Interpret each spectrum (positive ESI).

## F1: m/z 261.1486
102.0914:146 105.0700:273[C8H9+ (loss of C8H12O3)] 107.0856:112[C8H11+ (loss of C8H10O3)] 115.0391:729[C5H7O3+ (loss of C11H14)] 117.0700:177[C9H9+ (loss of C7H12O3)] 119.0856:290[C9H11+ (loss of C7H10O3)] 129.0546:135[C6H9O3+ (loss of C10H12)] 129.0699:182[C10H9+ (loss of C6H12O3)] 131.0856:267[C10H11+ (loss of C6H10O3)] 133.1013:158[C10H13+ (loss of C6H8O3)] 141.0699:133[C11H9+ (loss of C5H12O3)] 143.0857:682[C11H11+ (loss of C5H10O3)] 145.1013:433[C11H13+ (loss of C5H8O3)] 147.1169:167[C11H15+ (loss of C5H6O3)] 155.0857:335[C12H11+ (loss of C4H10O3)] 157.1013:139[C12H13+ (loss of C4H8O3)] 162.0947:118 169.1013:454[C13H13+ (loss of C3H8O3)] 171.0805:103[C12H11O+ (loss of C4H10O2)] 171.1170:218[C13H15+ (loss of C3H6O3)] 183.0806:110[C13H11O+ (loss of C3H10O2)] 184.0886:107[C13H12O+•] 187.1118:181[C13H15O+ (loss of C3H6O2)] 189.0911:263[C12H13O2+ (loss of C4H8O)] 197.0962:661[C14H13O+ (loss of C2H8O2)] 197.1326:834[C15H17+ (loss of CH2O2 + H2O)] 199.1118:131[C14H15O+ (loss of C2H6O2)] 200.1072:186 201.1233:277 205.1225:186[C13H17O2+ (loss of C3H4O)] 215.1069:378[C14H15O2+ (loss of C2H6O)] 215.1432:362[C15H19O+ (loss of CH2O2)] 225.1275:580[C16H17O+ (loss of 2 H2O)] 243.1129:117 243.1381:999[C16H19O2+ (loss of H2O)] 261.1485:385[C16H21O3+ precursor]
Composition C16H21O3+; not identified further. Retention time: 3.2 min.

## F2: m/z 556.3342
116.0707:197[C5H10NO2+] 185.1649:266[C10H21N2O+] 201.1234:79[C9H17N2O3+] 213.1598:240[C11H21N2O2+] 229.1186:89[C10H17N2O4+] 229.1547:75[C11H21N2O3+] 270.1814:50[C13H24N3O3+] 328.1869:999[C15H26N3O5+] 329.1902:85 342.2028:36 413.2764:78[C20H37N4O5+ (loss of C6H9NO3)]
C26H46N5O8+; most likely C26H45N5O8 as [M+H]+. No structure assigned. Retention time: 3.1 min.

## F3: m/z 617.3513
100.0394:41[C4H6NO2+] 166.0863:39 168.1019:123[C9H14NO2+] 185.1284:203[C9H17N2O2+] 186.1126:33 200.0915:33 201.1233:139[C9H17N2O3+] 203.1392:75[C9H19N2O3+] 215.1028:226[C9H15N2O4+] 219.1340:36 267.1340:413[C13H19N2O4+] 268.1375:37 283.1292:101[C13H19N2O5+] 285.1446:148[C13H21N2O5+] 300.1914:37 301.1395:139[C13H21N2O6+] 385.2449:30 399.2240:999[C18H31N4O6+] 400.2271:102 403.2555:219[C18H35N4O6+]
C27H49N6O10+; most likely C27H48N6O10 as [M+H]+. No structure assigned. Retention time: 3.2 min.

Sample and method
Organism or sample type: Streptomyces sp.
Mass spectrometer: Q Exactive
Preparation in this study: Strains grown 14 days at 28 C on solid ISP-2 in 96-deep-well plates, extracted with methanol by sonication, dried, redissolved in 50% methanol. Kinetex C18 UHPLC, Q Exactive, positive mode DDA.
Time: 14 days
Method: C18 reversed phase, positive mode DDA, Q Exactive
Medium: ISP-2 agar
Material: culture extract
Extract: methanol
Project: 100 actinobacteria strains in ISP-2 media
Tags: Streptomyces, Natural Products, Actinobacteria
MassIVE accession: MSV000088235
